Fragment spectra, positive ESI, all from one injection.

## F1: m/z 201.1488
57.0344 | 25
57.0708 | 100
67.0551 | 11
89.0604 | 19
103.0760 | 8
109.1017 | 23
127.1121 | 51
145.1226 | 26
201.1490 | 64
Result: The ion is C11H21O3+. Observed at 13.7 min.
Assigned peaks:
  m/z 57.0344 C3H5O+
  m/z 57.0708 C4H9+
  m/z 67.0551 C5H7+
  m/z 103.0760 C5H11O2+ (loss of C6H10O)
  m/z 109.1017 C8H13+ (loss of C3H8O3)
  m/z 127.1121 C8H15O+ (loss of C3H6O2)
  m/z 145.1226 C8H17O2+ (loss of C3H4O)
  m/z 201.1490 C11H21O3+ precursor

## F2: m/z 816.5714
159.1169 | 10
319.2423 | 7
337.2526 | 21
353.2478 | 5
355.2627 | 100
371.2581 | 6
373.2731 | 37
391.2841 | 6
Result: No confident match or formula. Observed at 13.7 min.

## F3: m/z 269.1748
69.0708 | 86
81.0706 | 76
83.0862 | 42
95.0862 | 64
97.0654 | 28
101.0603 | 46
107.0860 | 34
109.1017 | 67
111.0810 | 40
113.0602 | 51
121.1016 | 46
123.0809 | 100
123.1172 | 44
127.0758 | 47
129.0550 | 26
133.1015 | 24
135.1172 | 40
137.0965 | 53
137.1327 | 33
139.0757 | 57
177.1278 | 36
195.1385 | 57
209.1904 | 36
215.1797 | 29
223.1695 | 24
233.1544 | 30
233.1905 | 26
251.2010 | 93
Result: The ion is C15H25O4+. Observed at 13.7 min.
Assigned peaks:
  m/z 69.0708 C5H9+
  m/z 81.0706 C6H9+
  m/z 83.0862 C6H11+
  m/z 95.0862 C7H11+
  m/z 97.0654 C6H9O+
  m/z 101.0603 C5H9O2+
  m/z 107.0860 C8H11+
  m/z 109.1017 C8H13+
  m/z 111.0810 C7H11O+
  m/z 113.0602 C6H9O2+
  m/z 121.1016 C9H13+
  m/z 123.0809 C8H11O+
  m/z 123.1172 C9H15+
  m/z 127.0758 C7H11O2+
  m/z 129.0550 C6H9O3+
  m/z 133.1015 C10H13+
  m/z 135.1172 C10H15+
  m/z 137.0965 C9H13O+
  m/z 137.1327 C10H17+
  m/z 139.0757 C8H11O2+
  m/z 177.1278 C12H17O+ (loss of C3H8O3)
  m/z 195.1385 C12H19O2+ (loss of C3H6O2)
  m/z 223.1695 C14H23O2+ (loss of CH2O2)
  m/z 233.1544 C15H21O2+ (loss of 2 H2O)

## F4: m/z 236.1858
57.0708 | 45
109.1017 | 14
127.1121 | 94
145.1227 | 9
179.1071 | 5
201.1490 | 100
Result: The ion is C11H26NO4+. Observed at 13.7 min.
Assigned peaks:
  m/z 57.0708 C4H9+
  m/z 109.1017 C8H13+
  m/z 127.1121 C8H15O+
  m/z 145.1227 C8H17O2+ (loss of C3H9NO2)
  m/z 201.1490 C11H21O3+ (loss of H2O + NH3)

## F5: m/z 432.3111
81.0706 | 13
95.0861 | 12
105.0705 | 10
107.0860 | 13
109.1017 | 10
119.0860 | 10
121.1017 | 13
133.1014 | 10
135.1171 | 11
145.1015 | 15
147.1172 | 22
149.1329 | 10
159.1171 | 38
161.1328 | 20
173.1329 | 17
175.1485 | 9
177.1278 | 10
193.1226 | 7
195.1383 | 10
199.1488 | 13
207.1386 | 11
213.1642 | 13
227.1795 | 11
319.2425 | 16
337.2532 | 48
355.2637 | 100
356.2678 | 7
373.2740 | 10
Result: The ion is C26H42NO4+. Likely class: Steroids and steroid derivatives. Observed at 13.7 min.
Assigned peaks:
  m/z 81.0706 C6H9+
  m/z 95.0861 C7H11+
  m/z 105.0705 C8H9+
  m/z 107.0860 C8H11+
  m/z 109.1017 C8H13+
  m/z 119.0860 C9H11+
  m/z 121.1017 C9H13+
  m/z 133.1014 C10H13+
  m/z 135.1171 C10H15+
  m/z 145.1015 C11H13+
  m/z 147.1172 C11H15+
  m/z 149.1329 C11H17+
  m/z 159.1171 C12H15+
  m/z 161.1328 C12H17+
  m/z 173.1329 C13H17+
  m/z 175.1485 C13H19+
  m/z 177.1278 C12H17O+
  m/z 193.1226 C12H17O2+
  m/z 195.1383 C12H19O2+
  m/z 199.1488 C15H19+
  m/z 207.1386 C13H19O2+
  m/z 213.1642 C16H21+
  m/z 227.1795 C17H23+
  m/z 319.2425 C24H31+
  m/z 337.2532 C24H33O+ (loss of C2H9NO3)
  m/z 355.2637 C24H35O2+ (loss of C2H7NO2)
  m/z 373.2740 C24H37O3+ (loss of C2H5NO)

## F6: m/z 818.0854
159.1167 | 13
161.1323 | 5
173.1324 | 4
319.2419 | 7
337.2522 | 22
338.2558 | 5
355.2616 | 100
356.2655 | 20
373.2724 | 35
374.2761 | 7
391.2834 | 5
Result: Unknown. Observed at 13.7 min.

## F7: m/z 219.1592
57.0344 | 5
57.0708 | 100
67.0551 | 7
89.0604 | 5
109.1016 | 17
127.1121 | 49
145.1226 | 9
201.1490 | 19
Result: [M+H]+ of MG 8:0, C11H22O4; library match, given at the level the spectrum supports. Branching and the place of the chain on the backbone are not determined. Compound class: monoacylglycerol. Observed at 13.7 min.
Assigned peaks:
  m/z 57.0344 C3H5O+
  m/z 57.0708 C4H9+
  m/z 67.0551 C5H7+
  m/z 89.0604 C4H9O2+
  m/z 109.1016 C8H13+
  m/z 127.1121 C8H15O+ (loss of C3H8O3)
  m/z 145.1226 C8H17O2+ (loss of C3H6O2)
  m/z 201.1490 C11H21O3+ (loss of H2O)

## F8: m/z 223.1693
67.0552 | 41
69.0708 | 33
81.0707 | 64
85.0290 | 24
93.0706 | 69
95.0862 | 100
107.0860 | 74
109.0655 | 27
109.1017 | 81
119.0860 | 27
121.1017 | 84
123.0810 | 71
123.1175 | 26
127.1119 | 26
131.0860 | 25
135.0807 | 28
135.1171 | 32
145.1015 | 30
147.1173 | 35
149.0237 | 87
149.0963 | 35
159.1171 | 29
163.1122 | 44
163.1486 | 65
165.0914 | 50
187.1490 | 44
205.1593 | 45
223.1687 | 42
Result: The ion is C14H23O2+. Co-elutes with F3, which gives this ion as a fragment: possibly formed in the source. Observed at 13.8 min.
Assigned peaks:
  m/z 67.0552 C5H7+
  m/z 69.0708 C5H9+
  m/z 81.0707 C6H9+
  m/z 85.0290 C4H5O2+
  m/z 93.0706 C7H9+
  m/z 95.0862 C7H11+
  m/z 107.0860 C8H11+
  m/z 109.0655 C7H9O+
  m/z 109.1017 C8H13+
  m/z 119.0860 C9H11+
  m/z 121.1017 C9H13+
  m/z 123.0810 C8H11O+
  m/z 123.1175 C9H15+
  m/z 127.1119 C8H15O+ (loss of C6H8O)
  m/z 135.0807 C9H11O+ (loss of C5H12O)
  m/z 135.1171 C10H15+ (loss of C4H8O2)
  m/z 145.1015 C11H13+ (loss of C3H10O2)
  m/z 147.1173 C11H15+ (loss of C3H8O2)
  m/z 149.0963 C10H13O+ (loss of C4H10O)
  m/z 159.1171 C12H15+ (loss of C2H8O2)
  m/z 163.1122 C11H15O+ (loss of C3H8O)
  m/z 163.1486 C12H19+ (loss of C2H4O2)
  m/z 165.0914 C10H13O2+ (loss of C4H10)
  m/z 187.1490 C14H19+ (loss of 2 H2O)
  m/z 205.1593 C14H21O+ (loss of H2O)
  m/z 223.1687 C14H23O2+ precursor

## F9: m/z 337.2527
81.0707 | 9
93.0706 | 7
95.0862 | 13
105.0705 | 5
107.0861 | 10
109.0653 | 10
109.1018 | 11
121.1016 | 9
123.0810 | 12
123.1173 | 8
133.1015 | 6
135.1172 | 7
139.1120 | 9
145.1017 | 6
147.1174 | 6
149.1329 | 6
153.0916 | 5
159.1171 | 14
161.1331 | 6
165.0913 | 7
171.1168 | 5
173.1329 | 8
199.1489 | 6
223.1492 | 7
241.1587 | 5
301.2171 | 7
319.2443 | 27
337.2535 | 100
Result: Ion formula probably C24H33O+. Possibly an in-source product of F5. Observed at 13.8 min.
Assigned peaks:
  m/z 81.0707 C6H9+
  m/z 93.0706 C7H9+
  m/z 95.0862 C7H11+
  m/z 105.0705 C8H9+
  m/z 107.0861 C8H11+
  m/z 109.0653 C7H9O+
  m/z 109.1018 C8H13+
  m/z 121.1016 C9H13+
  m/z 123.0810 C8H11O+
  m/z 123.1173 C9H15+
  m/z 133.1015 C10H13+
  m/z 135.1172 C10H15+
  m/z 139.1120 C9H15O+
  m/z 145.1017 C11H13+
  m/z 147.1174 C11H15+
  m/z 149.1329 C11H17+
  m/z 159.1171 C12H15+
  m/z 161.1331 C12H17+
  m/z 171.1168 C13H15+
  m/z 173.1329 C13H17+
  m/z 199.1489 C15H19+
  m/z 223.1492 C17H19+
  m/z 241.1587 C17H21O+ (loss of C7H12)
  m/z 319.2443 C24H31+ (loss of H2O)
  m/z 337.2535 C24H33O+ precursor

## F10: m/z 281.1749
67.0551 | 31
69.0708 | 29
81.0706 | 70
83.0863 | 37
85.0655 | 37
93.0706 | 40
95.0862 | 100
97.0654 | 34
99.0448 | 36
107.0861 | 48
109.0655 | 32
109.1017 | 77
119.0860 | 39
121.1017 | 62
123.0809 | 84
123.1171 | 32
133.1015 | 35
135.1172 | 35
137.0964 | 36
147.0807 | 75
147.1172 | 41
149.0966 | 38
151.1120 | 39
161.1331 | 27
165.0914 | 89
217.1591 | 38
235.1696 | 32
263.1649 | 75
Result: Ion formula probably C16H25O4+. Observed at 13.8 min.
Assigned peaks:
  m/z 67.0551 C5H7+
  m/z 69.0708 C5H9+
  m/z 81.0706 C6H9+
  m/z 83.0863 C6H11+
  m/z 85.0655 C5H9O+
  m/z 93.0706 C7H9+
  m/z 95.0862 C7H11+
  m/z 97.0654 C6H9O+
  m/z 99.0448 C5H7O2+
  m/z 107.0861 C8H11+
  m/z 109.0655 C7H9O+
  m/z 109.1017 C8H13+
  m/z 119.0860 C9H11+
  m/z 121.1017 C9H13+
  m/z 123.0809 C8H11O+
  m/z 123.1171 C9H15+
  m/z 133.1015 C10H13+
  m/z 135.1172 C10H15+
  m/z 137.0964 C9H13O+
  m/z 147.0807 C10H11O+
  m/z 147.1172 C11H15+
  m/z 149.0966 C10H13O+
  m/z 151.1120 C10H15O+
  m/z 161.1331 C12H17+
  m/z 165.0914 C10H13O2+
  m/z 217.1591 C15H21O+ (loss of CH2O2 + H2O)
  m/z 235.1696 C15H23O2+ (loss of CH2O2)
  m/z 263.1649 C16H23O3+ (loss of H2O)

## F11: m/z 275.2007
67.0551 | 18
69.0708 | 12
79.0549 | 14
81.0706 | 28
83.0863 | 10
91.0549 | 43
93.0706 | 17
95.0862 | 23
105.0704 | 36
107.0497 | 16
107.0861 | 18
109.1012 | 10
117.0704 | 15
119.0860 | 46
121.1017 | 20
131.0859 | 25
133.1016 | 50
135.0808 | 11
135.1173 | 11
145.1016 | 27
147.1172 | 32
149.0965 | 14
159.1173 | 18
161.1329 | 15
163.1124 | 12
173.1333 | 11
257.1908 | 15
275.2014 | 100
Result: The ion is C18H27O2+. Likely class: Fatty Acyls. Observed at 13.8 min.
Assigned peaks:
  m/z 67.0551 C5H7+
  m/z 69.0708 C5H9+
  m/z 79.0549 C6H7+
  m/z 81.0706 C6H9+
  m/z 83.0863 C6H11+
  m/z 91.0549 C7H7+
  m/z 93.0706 C7H9+
  m/z 95.0862 C7H11+
  m/z 105.0704 C8H9+
  m/z 107.0497 C7H7O+
  m/z 107.0861 C8H11+
  m/z 109.1012 C8H13+
  m/z 117.0704 C9H9+
  m/z 119.0860 C9H11+
  m/z 121.1017 C9H13+
  m/z 131.0859 C10H11+
  m/z 133.1016 C10H13+
  m/z 135.0808 C9H11O+
  m/z 135.1173 C10H15+
  m/z 145.1016 C11H13+
  m/z 147.1172 C11H15+
  m/z 149.0965 C10H13O+
  m/z 159.1173 C12H15+
  m/z 161.1329 C12H17+
  m/z 163.1124 C11H15O+
  m/z 173.1333 C13H17+
  m/z 257.1908 C18H25O+ (loss of H2O)
  m/z 275.2014 C18H27O2+ precursor

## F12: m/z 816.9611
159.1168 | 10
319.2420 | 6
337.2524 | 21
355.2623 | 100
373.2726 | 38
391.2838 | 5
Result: Unknown. Observed at 13.8 min.

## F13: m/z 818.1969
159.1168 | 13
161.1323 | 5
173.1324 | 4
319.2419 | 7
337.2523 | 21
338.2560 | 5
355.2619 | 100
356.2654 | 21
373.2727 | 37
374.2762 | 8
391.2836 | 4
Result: Unassigned. Observed at 13.8 min.

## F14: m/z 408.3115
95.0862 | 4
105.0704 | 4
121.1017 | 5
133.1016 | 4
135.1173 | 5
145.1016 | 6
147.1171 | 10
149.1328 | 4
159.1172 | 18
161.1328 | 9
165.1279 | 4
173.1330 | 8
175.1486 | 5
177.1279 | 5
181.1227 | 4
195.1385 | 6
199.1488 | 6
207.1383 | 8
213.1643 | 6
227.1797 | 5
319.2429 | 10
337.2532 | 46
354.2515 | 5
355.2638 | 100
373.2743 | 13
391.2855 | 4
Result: The ion is C24H42NO4+. Observed at 13.8 min.
Assigned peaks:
  m/z 95.0862 C7H11+
  m/z 105.0704 C8H9+
  m/z 121.1017 C9H13+
  m/z 133.1016 C10H13+
  m/z 135.1173 C10H15+
  m/z 145.1016 C11H13+
  m/z 147.1171 C11H15+
  m/z 149.1328 C11H17+
  m/z 159.1172 C12H15+
  m/z 161.1328 C12H17+
  m/z 165.1279 C11H17O+
  m/z 173.1330 C13H17+
  m/z 175.1486 C13H19+
  m/z 177.1279 C12H17O+
  m/z 181.1227 C11H17O2+
  m/z 195.1385 C12H19O2+
  m/z 199.1488 C15H19+
  m/z 207.1383 C13H19O2+
  m/z 213.1643 C16H21+
  m/z 319.2429 C24H31+ (loss of H11NO4)
  m/z 337.2532 C24H33O+ (loss of H9NO3)
  m/z 355.2638 C24H35O2+ (loss of 2 H2O + NH3)
  m/z 373.2743 C24H37O3+ (loss of H2O + NH3)
  m/z 391.2855 C24H39O4+ (loss of NH3)

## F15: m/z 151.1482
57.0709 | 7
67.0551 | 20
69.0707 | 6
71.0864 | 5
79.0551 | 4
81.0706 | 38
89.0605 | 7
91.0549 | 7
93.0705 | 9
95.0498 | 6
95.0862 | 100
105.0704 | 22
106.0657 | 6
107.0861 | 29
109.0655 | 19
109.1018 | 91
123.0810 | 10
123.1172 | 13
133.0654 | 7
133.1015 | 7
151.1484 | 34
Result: The ion is C11H19+. Observed at 13.8 min.
Assigned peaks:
  m/z 57.0709 C4H9+ (loss of C7H10)
  m/z 67.0551 C5H7+ (loss of C6H12)
  m/z 69.0707 C5H9+ (loss of C6H10)
  m/z 71.0864 C5H11+ (loss of C6H8)
  m/z 79.0551 C6H7+ (loss of C5H12)
  m/z 81.0706 C6H9+ (loss of C5H10)
  m/z 93.0705 C7H9+ (loss of C4H10)
  m/z 95.0862 C7H11+ (loss of C4H8)
  m/z 107.0861 C8H11+ (loss of C3H8)
  m/z 109.1018 C8H13+ (loss of C3H6)
  m/z 123.1172 C9H15+ (loss of C2H4)
  m/z 151.1484 C11H19+ precursor

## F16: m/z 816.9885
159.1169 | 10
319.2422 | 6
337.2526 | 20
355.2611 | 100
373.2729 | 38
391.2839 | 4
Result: No annotation. Observed at 13.8 min.

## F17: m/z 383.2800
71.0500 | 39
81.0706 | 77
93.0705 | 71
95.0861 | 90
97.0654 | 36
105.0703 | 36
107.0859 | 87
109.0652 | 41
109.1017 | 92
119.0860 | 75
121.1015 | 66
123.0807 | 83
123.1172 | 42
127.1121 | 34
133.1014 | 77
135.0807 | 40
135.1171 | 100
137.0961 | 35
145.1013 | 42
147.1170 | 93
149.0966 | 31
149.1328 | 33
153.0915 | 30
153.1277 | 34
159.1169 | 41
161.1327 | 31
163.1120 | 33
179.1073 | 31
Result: Likely formula C22H38O5 ([M+H]+, ion C22H39O5+). Likely class: Prenol lipids. Observed at 13.8 min.
Assigned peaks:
  m/z 71.0500 C4H7O+
  m/z 81.0706 C6H9+
  m/z 93.0705 C7H9+
  m/z 95.0861 C7H11+
  m/z 97.0654 C6H9O+
  m/z 105.0703 C8H9+
  m/z 107.0859 C8H11+
  m/z 109.0652 C7H9O+
  m/z 109.1017 C8H13+
  m/z 119.0860 C9H11+
  m/z 121.1015 C9H13+
  m/z 123.0807 C8H11O+
  m/z 123.1172 C9H15+
  m/z 127.1121 C8H15O+
  m/z 133.1014 C10H13+
  m/z 135.0807 C9H11O+
  m/z 135.1171 C10H15+
  m/z 137.0961 C9H13O+
  m/z 145.1013 C11H13+
  m/z 147.1170 C11H15+
  m/z 149.0966 C10H13O+
  m/z 149.1328 C11H17+
  m/z 153.0915 C9H13O2+
  m/z 153.1277 C10H17O+
  m/z 159.1169 C12H15+
  m/z 161.1327 C12H17+
  m/z 163.1120 C11H15O+
  m/z 179.1073 C11H15O2+

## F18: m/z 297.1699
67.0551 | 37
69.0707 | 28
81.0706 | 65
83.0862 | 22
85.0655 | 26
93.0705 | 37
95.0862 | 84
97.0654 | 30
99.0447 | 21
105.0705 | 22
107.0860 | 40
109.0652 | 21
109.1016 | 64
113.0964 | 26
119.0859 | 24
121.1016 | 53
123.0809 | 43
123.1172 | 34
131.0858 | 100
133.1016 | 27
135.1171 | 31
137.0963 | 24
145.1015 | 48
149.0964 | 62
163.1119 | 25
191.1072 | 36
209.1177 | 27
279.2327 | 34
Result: The ion is C16H25O5+. Observed at 13.8 min.
Assigned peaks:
  m/z 67.0551 C5H7+
  m/z 69.0707 C5H9+
  m/z 81.0706 C6H9+
  m/z 83.0862 C6H11+
  m/z 85.0655 C5H9O+
  m/z 93.0705 C7H9+
  m/z 95.0862 C7H11+
  m/z 97.0654 C6H9O+
  m/z 99.0447 C5H7O2+
  m/z 105.0705 C8H9+
  m/z 107.0860 C8H11+
  m/z 109.0652 C7H9O+
  m/z 109.1016 C8H13+
  m/z 113.0964 C7H13O+
  m/z 119.0859 C9H11+
  m/z 121.1016 C9H13+
  m/z 123.0809 C8H11O+
  m/z 123.1172 C9H15+
  m/z 131.0858 C10H11+
  m/z 133.1016 C10H13+
  m/z 135.1171 C10H15+
  m/z 137.0963 C9H13O+
  m/z 145.1015 C11H13+
  m/z 149.0964 C10H13O+
  m/z 163.1119 C11H15O+
  m/z 191.1072 C12H15O2+
  m/z 209.1177 C12H17O3+ (loss of C4H8O2)

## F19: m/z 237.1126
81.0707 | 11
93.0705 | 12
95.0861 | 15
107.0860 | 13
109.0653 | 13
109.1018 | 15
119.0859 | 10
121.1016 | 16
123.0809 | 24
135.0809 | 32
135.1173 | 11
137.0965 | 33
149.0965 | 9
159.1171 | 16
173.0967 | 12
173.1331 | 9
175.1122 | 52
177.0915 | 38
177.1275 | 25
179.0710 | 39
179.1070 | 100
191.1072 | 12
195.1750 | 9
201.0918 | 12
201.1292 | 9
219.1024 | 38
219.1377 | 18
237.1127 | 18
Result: The ion is C13H17O4+. Observed at 13.8 min.
Assigned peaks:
  m/z 81.0707 C6H9+
  m/z 93.0705 C7H9+
  m/z 95.0861 C7H11+
  m/z 107.0860 C8H11+
  m/z 109.0653 C7H9O+
  m/z 109.1018 C8H13+
  m/z 119.0859 C9H11+
  m/z 121.1016 C9H13+
  m/z 123.0809 C8H11O+
  m/z 135.0809 C9H11O+
  m/z 135.1173 C10H15+
  m/z 137.0965 C9H13O+
  m/z 149.0965 C10H13O+ (loss of C3H4O3)
  m/z 159.1171 C12H15+ (loss of CH2O4)
  m/z 173.0967 C12H13O+ (loss of CH2O2 + H2O)
  m/z 175.1122 C12H15O+ (loss of CH2O3)
  m/z 177.0915 C11H13O2+ (loss of C2H4O2)
  m/z 179.0710 C10H11O3+ (loss of C3H6O)
  m/z 179.1070 C11H15O2+ (loss of C2H2O2)
  m/z 191.1072 C12H15O2+ (loss of CH2O2)
  m/z 201.0918 C13H13O2+ (loss of 2 H2O)
  m/z 219.1024 C13H15O3+ (loss of H2O)
  m/z 237.1127 C13H17O4+ precursor

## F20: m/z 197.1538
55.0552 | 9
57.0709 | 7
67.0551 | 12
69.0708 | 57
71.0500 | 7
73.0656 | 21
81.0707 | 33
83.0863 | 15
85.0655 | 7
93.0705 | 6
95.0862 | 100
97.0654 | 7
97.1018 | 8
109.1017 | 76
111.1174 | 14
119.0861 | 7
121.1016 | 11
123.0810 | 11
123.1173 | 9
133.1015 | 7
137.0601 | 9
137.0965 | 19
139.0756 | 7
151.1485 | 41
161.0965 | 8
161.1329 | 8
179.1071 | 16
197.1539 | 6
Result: The ion is C12H21O2+. Observed at 13.9 min.
Assigned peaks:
  m/z 55.0552 C4H7+
  m/z 57.0709 C4H9+
  m/z 67.0551 C5H7+
  m/z 69.0708 C5H9+
  m/z 71.0500 C4H7O+
  m/z 73.0656 C4H9O+
  m/z 81.0707 C6H9+
  m/z 83.0863 C6H11+
  m/z 85.0655 C5H9O+
  m/z 93.0705 C7H9+
  m/z 95.0862 C7H11+
  m/z 97.0654 C6H9O+
  m/z 97.1018 C7H13+
  m/z 109.1017 C8H13+ (loss of C4H8O2)
  m/z 111.1174 C8H15+ (loss of C4H6O2)
  m/z 119.0861 C9H11+ (loss of C3H10O2)
  m/z 121.1016 C9H13+ (loss of C3H8O2)
  m/z 123.0810 C8H11O+ (loss of C4H10O)
  m/z 123.1173 C9H15+ (loss of C3H6O2)
  m/z 133.1015 C10H13+ (loss of C2H8O2)
  m/z 137.0965 C9H13O+ (loss of C3H8O)
  m/z 139.0756 C8H11O2+ (loss of C4H10)
  m/z 151.1485 C11H19+ (loss of CH2O2)
  m/z 161.1329 C12H17+ (loss of 2 H2O)
  m/z 197.1539 C12H21O2+ precursor

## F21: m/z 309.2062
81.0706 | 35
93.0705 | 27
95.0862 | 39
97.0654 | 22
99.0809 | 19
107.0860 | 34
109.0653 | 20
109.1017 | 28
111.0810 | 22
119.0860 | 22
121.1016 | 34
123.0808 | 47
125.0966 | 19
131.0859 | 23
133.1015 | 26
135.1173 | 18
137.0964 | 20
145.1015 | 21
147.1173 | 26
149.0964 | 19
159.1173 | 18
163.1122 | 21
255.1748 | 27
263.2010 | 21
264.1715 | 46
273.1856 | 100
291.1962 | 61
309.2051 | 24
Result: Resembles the [M+H-H2O]+ spectrum of FA 18:2;O3 (m/z 311.2217); the precursor differs by -H2. (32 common, 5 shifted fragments) Ion formula C18H29O4+. The formula is firmer than the structure. Observed at 13.9 min.
Assigned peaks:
  m/z 81.0706 C6H9+
  m/z 93.0705 C7H9+
  m/z 95.0862 C7H11+
  m/z 97.0654 C6H9O+
  m/z 107.0860 C8H11+
  m/z 109.0653 C7H9O+
  m/z 109.1017 C8H13+
  m/z 111.0810 C7H11O+
  m/z 119.0860 C9H11+
  m/z 121.1016 C9H13+
  m/z 123.0808 C8H11O+
  m/z 125.0966 C8H13O+
  m/z 131.0859 C10H11+
  m/z 133.1015 C10H13+
  m/z 135.1173 C10H15+
  m/z 137.0964 C9H13O+
  m/z 145.1015 C11H13+
  m/z 147.1173 C11H15+
  m/z 149.0964 C10H13O+
  m/z 159.1173 C12H15+
  m/z 163.1122 C11H15O+
  m/z 255.1748 C18H23O+ (loss of 3 H2O)
  m/z 273.1856 C18H25O2+ (loss of 2 H2O)
  m/z 291.1962 C18H27O3+ (loss of H2O)
  m/z 309.2051 C18H29O4+ precursor

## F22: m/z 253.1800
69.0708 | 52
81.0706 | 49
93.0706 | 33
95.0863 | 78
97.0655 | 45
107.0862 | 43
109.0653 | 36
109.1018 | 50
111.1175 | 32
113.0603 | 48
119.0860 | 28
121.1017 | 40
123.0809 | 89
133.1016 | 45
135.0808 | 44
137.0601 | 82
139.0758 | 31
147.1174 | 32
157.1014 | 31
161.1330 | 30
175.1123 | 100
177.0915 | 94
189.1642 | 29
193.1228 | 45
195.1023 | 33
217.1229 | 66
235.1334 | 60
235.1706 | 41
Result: Likely formula C15H24O3 ([M+H]+, ion C15H25O3+). Observed at 13.9 min.
Assigned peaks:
  m/z 69.0708 C5H9+
  m/z 81.0706 C6H9+
  m/z 93.0706 C7H9+
  m/z 95.0863 C7H11+
  m/z 97.0655 C6H9O+
  m/z 107.0862 C8H11+
  m/z 109.0653 C7H9O+
  m/z 109.1018 C8H13+
  m/z 111.1175 C8H15+
  m/z 113.0603 C6H9O2+
  m/z 119.0860 C9H11+
  m/z 121.1017 C9H13+
  m/z 123.0809 C8H11O+
  m/z 133.1016 C10H13+
  m/z 135.0808 C9H11O+
  m/z 137.0601 C8H9O2+
  m/z 139.0758 C8H11O2+
  m/z 147.1174 C11H15+
  m/z 157.1014 C12H13+ (loss of C3H12O3)
  m/z 161.1330 C12H17+ (loss of C3H8O3)
  m/z 175.1123 C12H15O+ (loss of C3H10O2)
  m/z 189.1642 C14H21+ (loss of CH2O2 + H2O)
  m/z 193.1228 C12H17O2+ (loss of C3H8O)
  m/z 195.1023 C11H15O3+ (loss of C4H10)
  m/z 235.1706 C15H23O2+ (loss of H2O)

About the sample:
Organism: Mus musculus
MS platform: Q-Exactive
Study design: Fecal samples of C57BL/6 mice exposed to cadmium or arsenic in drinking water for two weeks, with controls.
Run details: material: feces; strain: C57BL/6; method: nanoLC Q-Exactive positive DDA; medium: drinking water; time: 2 weeks exposure
Study: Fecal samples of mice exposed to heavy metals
